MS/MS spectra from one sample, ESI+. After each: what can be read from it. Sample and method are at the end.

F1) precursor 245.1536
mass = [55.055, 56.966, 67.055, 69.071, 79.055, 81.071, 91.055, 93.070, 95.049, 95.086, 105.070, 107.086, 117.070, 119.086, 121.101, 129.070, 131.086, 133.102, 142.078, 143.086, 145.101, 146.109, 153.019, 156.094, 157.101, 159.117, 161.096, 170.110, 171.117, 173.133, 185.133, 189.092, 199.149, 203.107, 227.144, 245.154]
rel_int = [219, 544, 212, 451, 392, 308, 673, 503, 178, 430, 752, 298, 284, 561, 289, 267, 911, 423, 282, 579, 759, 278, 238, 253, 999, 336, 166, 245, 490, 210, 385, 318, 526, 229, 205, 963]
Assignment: Composition C16H21O2+; not identified further. Energy setting: 27.5.
Peaks: 55.055 C4H7+; 67.055 C5H7+; 69.071 C5H9+; 79.055 C6H7+; 81.071 C6H9+; 91.055 C7H7+; 93.070 C7H9+; 95.049 C6H7O+; 95.086 C7H11+; 105.070 C8H9+; 107.086 C8H11+; 117.070 C9H9+; 119.086 C9H11+; 121.101 C9H13+; 129.070 C10H9+; 131.086 C10H11+; 133.102 C10H13+; 142.078 C11H10+•; 143.086 C11H11+; 145.101 C11H13+; 146.109 C11H14+•; 156.094 C12H12+•; 157.101 C12H13+ (loss of C4H8O2); 159.117 C12H15+ (loss of C4H6O2); 161.096 C11H13O+ (loss of C5H8O); 170.110 C13H14+•; 171.117 C13H15+ (loss of C3H6O2); 173.133 C13H17+ (loss of C3H4O2); 185.133 C14H17+ (loss of C2H4O2); 189.092 C12H13O2+ (loss of C4H8); 199.149 C15H19+ (loss of CH2O2); 203.107 C13H15O2+ (loss of C3H6); 227.144 C16H19O+ (loss of H2O); 245.154 precursor

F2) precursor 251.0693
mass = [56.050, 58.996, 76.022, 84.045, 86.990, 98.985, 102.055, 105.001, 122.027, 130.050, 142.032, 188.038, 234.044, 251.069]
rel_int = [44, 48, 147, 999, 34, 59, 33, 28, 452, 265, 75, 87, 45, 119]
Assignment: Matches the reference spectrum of gamma-Glutamylcysteine. Formula C8H14N2O5S, ion [M+H]+, structure C(CC(=O)NC(CS)C(=O)O)C(N)C(=O)O. Compound class: Carboxylic acids and derivatives. Energy setting: 27.5.
Peaks: 76.022 C2H6NS+; 84.045 C4H6NO+; 86.990 C3H3OS+; 102.055 C4H8NO2+; 105.001 C3H5O2S+; 122.027 C3H8NO2S+; 130.050 C5H8NO3+; 142.032 C6H8NOS+; 188.038 C7H10NO3S+ (loss of CH5NO2); 234.044 C8H12NO5S+ (loss of NH3); 251.069 precursor

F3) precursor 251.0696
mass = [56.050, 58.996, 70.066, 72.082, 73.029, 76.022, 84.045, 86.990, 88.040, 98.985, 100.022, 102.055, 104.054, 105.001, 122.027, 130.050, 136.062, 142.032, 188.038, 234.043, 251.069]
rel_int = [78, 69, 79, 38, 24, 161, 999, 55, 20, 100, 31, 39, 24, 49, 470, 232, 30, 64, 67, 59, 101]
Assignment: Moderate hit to gamma-Glutamylcysteine, NC(CCC(=O)NC(CS)C(=O)O)C(=O)O; C8H14N2O5S as [M+H]+. The formula is firmer than the structure. Class: Organic acids and derivatives > Carboxylic acids and derivatives. Energy setting: 27.5.
Peaks: 76.022 C2H6NS+; 84.045 C4H6NO+; 86.990 C3H3OS+; 102.055 C4H8NO2+; 105.001 C3H5O2S+; 122.027 C3H8NO2S+; 130.050 C5H8NO3+; 142.032 C6H8NOS+; 188.038 C7H10NO3S+ (loss of CH5NO2); 251.069 precursor

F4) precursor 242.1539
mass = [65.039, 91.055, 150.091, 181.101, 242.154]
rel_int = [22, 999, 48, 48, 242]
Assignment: Composition C16H20NO+; not identified further. Class: Benzene and substituted derivatives. Energy setting: 27.5.
Peaks: 91.055 C7H7+; 150.091 C9H12NO+ (loss of C7H8); 181.101 C14H13+ (loss of C2H7NO); 242.154 precursor

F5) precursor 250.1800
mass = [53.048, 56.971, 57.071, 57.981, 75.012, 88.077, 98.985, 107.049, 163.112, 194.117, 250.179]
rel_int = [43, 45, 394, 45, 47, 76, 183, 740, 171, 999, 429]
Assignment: Ion C15H24NO2+, likely [M+H]+ of C15H23NO2; structure open. Class: Benzene and substituted derivatives. Energy setting: 27.5.
Peaks: 57.071 C4H9+; 88.077 C4H10NO+; 107.049 C7H7O+; 163.112 C11H15O+ (loss of C4H9NO); 194.117 C11H16NO2+ (loss of C4H8); 250.179 precursor

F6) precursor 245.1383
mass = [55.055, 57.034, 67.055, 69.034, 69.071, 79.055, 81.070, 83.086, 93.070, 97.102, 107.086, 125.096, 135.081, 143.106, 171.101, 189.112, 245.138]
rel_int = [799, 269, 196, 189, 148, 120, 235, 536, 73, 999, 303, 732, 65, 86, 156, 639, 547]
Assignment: Composition C12H21O5+; not identified further. Energy setting: 27.5.
Peaks: 55.055 C4H7+; 57.034 C3H5O+; 67.055 C5H7+; 69.034 C4H5O+; 69.071 C5H9+; 79.055 C6H7+; 81.070 C6H9+; 83.086 C6H11+; 93.070 C7H9+; 97.102 C7H13+; 107.086 C8H11+; 125.096 C8H13O+; 135.081 C9H11O+; 143.106 C8H15O2+; 171.101 C9H15O3+ (loss of C3H6O2); 189.112 C9H17O4+ (loss of C3H4O); 245.138 precursor

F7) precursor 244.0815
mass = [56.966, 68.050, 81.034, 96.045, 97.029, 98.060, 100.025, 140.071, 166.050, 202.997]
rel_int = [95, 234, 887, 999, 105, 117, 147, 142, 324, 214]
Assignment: Composition C10H14NO6+; not identified further. Energy setting: 27.5.
Peaks: 68.050 C4H6N+; 81.034 C5H5O+; 96.045 C5H6NO+; 97.029 C5H5O2+; 98.060 C5H8NO+; 140.071 C7H10NO2+; 166.050 C8H8NO3+ (loss of C2H6O3)

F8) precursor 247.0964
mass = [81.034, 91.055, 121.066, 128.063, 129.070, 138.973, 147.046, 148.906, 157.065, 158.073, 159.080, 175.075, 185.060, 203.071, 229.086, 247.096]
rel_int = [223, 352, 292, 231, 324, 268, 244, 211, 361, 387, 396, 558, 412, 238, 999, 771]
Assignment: Composition C14H15O4+; not identified further. Energy setting: 27.5.
Peaks: 81.034 C5H5O+; 91.055 C7H7+; 121.066 C8H9O+; 128.063 C10H8+•; 129.070 C10H9+; 157.065 C11H9O+ (loss of C3H6O3); 158.073 C11H10O+•; 159.080 C11H11O+ (loss of C3H4O3); 175.075 C11H11O2+ (loss of C3H4O2); 185.060 C12H9O2+ (loss of C2H6O2); 203.071 C12H11O3+ (loss of C2H4O); 229.086 C14H13O3+ (loss of H2O); 247.096 precursor

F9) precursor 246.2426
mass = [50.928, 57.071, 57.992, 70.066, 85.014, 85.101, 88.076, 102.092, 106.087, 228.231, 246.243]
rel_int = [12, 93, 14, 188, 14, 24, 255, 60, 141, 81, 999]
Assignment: Composition C14H32NO2+; not identified further. Energy setting: 27.5.
Peaks: 57.071 C4H9+; 85.101 C6H13+; 246.243 precursor

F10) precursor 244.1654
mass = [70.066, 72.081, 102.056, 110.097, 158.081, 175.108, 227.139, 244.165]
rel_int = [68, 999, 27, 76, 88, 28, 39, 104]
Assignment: Ion C11H22N3O3+, likely [M+H]+ of C11H21N3O3; structure open. Energy setting: 27.5.
Peaks: 70.066 C4H8N+; 72.081 C4H10N+; 110.097 C7H12N+; 158.081 C7H12NO3+ (loss of C4H10N2); 244.165 precursor

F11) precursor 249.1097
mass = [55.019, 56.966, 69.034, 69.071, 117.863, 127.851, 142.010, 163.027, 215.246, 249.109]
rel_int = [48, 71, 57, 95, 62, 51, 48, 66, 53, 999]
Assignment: Unassigned. Energy setting: 27.5.

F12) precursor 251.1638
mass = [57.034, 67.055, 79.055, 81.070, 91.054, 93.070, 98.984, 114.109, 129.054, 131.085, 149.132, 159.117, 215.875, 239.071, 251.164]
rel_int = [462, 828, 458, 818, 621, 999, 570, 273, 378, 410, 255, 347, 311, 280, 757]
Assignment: Composition C15H23O3+; not identified further. Energy setting: 27.5.
Peaks: 57.034 C3H5O+; 67.055 C5H7+; 79.055 C6H7+; 81.070 C6H9+; 91.054 C7H7+; 93.070 C7H9+; 129.054 C6H9O3+; 131.085 C10H11+; 149.132 C11H17+; 159.117 C12H15+ (loss of C3H8O3); 251.164 precursor

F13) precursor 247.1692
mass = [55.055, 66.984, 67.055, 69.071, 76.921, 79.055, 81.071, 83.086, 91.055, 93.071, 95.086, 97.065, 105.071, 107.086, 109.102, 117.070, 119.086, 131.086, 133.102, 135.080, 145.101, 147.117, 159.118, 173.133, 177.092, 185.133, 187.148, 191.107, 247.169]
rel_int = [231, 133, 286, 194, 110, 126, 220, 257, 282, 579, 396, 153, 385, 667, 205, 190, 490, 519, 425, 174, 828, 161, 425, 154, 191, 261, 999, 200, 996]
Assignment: Composition C16H23O2+; not identified further. Energy setting: 27.5.
Peaks: 55.055 C4H7+; 67.055 C5H7+; 69.071 C5H9+; 79.055 C6H7+; 81.071 C6H9+; 83.086 C6H11+; 91.055 C7H7+; 93.071 C7H9+; 95.086 C7H11+; 97.065 C6H9O+; 105.071 C8H9+; 107.086 C8H11+; 109.102 C8H13+; 117.070 C9H9+; 119.086 C9H11+; 131.086 C10H11+; 133.102 C10H13+; 135.080 C9H11O+; 145.101 C11H13+; 147.117 C11H15+; 159.118 C12H15+ (loss of C4H8O2); 173.133 C13H17+ (loss of C3H6O2); 177.092 C11H13O2+ (loss of C5H10); 185.133 C14H17+ (loss of C2H6O2); 187.148 C14H19+ (loss of C2H4O2); 191.107 C12H15O2+ (loss of C4H8); 247.169 precursor

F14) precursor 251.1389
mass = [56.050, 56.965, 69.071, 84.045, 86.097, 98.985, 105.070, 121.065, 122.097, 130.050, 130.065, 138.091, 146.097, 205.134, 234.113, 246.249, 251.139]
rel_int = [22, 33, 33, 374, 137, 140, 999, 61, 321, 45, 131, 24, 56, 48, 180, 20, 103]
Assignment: Ion C13H19N2O3+, likely [M+H]+ of C13H18N2O3; structure open. Class: Carboxylic acids and derivatives. Energy setting: 27.5.
Possible structures for C13H18N2O3 [M+H]+ (probability): 2-amino-5-oxo-5-(2-phenylethylamino)pentanoic acid, NC(CCC(=O)NCCc1ccccc1)C(=O)O (in silico): 23%; none of these: 77%
Peaks: 84.045 C4H6NO+; 86.097 C5H12N+; 105.070 C8H9+; 121.065 C8H9O+; 122.097 C8H12N+; 130.050 C5H8NO3+; 130.065 C9H8N+; 146.097 C10H12N+; 205.134 C12H17N2O+ (loss of CH2O2); 234.113 C13H16NO3+ (loss of NH3); 251.139 precursor

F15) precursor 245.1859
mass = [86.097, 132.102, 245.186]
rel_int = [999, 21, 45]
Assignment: Ion C12H25N2O3+, likely [M+H]+ of C12H24N2O3; structure open. Class: Carboxylic acids and derivatives. Energy setting: 27.5.
Possible structures for C12H24N2O3 [M+H]+ (probability): Leucylleucine, CC(C)CC(N)C(=O)NC(CC(C)C)C(=O)O: 38%; H-Leu-Ile-OH, CCC(C)C(NC(=O)C(N)CC(C)C)C(=O)O: 4%; none of these: 58%
Peaks: 86.097 C5H12N+; 245.186 precursor

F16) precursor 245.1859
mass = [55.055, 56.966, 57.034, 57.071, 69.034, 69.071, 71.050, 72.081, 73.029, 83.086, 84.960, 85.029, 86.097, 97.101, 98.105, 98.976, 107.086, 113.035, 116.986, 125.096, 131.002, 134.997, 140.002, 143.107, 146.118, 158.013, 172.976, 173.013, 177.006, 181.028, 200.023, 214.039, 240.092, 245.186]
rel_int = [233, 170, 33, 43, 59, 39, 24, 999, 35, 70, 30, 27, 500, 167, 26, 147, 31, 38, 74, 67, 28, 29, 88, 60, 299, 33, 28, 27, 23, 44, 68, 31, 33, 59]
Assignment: Ion C12H25N2O3+, likely [M+H]+ of C12H24N2O3; structure open. Class: Carboxylic acids and derivatives. Energy setting: 27.5.
Peaks: 55.055 C4H7+; 57.071 C4H9+; 69.034 C4H5O+; 72.081 C4H10N+; 83.086 C6H11+; 86.097 C5H12N+; 97.101 C7H13+; 125.096 C8H13O+; 143.107 C8H15O2+; 146.118 C7H16NO2+ (loss of C5H9NO); 245.186 precursor

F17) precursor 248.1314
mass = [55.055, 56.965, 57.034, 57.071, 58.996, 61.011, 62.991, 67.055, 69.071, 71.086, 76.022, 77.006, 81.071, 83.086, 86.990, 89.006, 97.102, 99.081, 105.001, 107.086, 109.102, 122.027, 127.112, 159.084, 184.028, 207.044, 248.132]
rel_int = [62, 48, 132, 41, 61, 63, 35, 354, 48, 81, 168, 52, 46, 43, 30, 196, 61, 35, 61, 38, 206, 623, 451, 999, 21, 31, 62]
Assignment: Ion C11H22NO3S+, likely [M+H]+ of C11H21NO3S; structure open. Class: Carboxylic acids and derivatives. Energy setting: 27.5.
Possible structures for C11H21NO3S [M+H]+ (probability): CCCCCC(=O)CCSCC(N)C(=O)O (in silico): 16%; none of these: 84%
Peaks: 55.055 C4H7+; 57.034 C3H5O+; 57.071 C4H9+; 58.996 C2H3S+; 61.011 C2H5S+; 67.055 C5H7+; 69.071 C5H9+; 71.086 C5H11+; 76.022 C2H6NS+; 77.006 C2H5OS+; 81.071 C6H9+; 83.086 C6H11+; 89.006 C3H5OS+; 97.102 C7H13+; 105.001 C3H5O2S+; 109.102 C8H13+; 122.027 C3H8NO2S+; 127.112 C8H15O+; 159.084 C8H15OS+ (loss of C3H7NO2); 248.132 precursor

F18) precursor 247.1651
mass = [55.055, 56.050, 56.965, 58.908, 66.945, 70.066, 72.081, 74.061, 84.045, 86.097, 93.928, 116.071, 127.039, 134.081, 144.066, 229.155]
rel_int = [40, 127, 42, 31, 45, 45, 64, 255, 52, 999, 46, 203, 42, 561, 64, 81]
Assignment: Ion C11H23N2O4+, likely [M+H]+ of C11H22N2O4; structure open. Class: Carboxylic acids and derivatives. Energy setting: 27.5.
Possible structures for C11H22N2O4 [M+H]+ (probability): CCC(C)C(N)C(=O)NC(C(=O)OC)C(C)O (in silico): 10%; none of these: 90%
Peaks: 55.055 C4H7+; 56.050 C3H6N+; 70.066 C4H8N+; 72.081 C4H10N+; 74.061 C3H8NO+; 84.045 C4H6NO+; 86.097 C5H12N+; 116.071 C5H10NO2+; 127.039 C6H7O3+; 134.081 C5H12NO3+; 144.066 C6H10NO3+; 229.155 C11H21N2O3+ (loss of H2O)

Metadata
Organism listed for the study: Physcomitrium patens
Acquired on: Q Exactive
Study: Reference metabolome of Physcomitrium patens, several tissues, redundant spectra removed
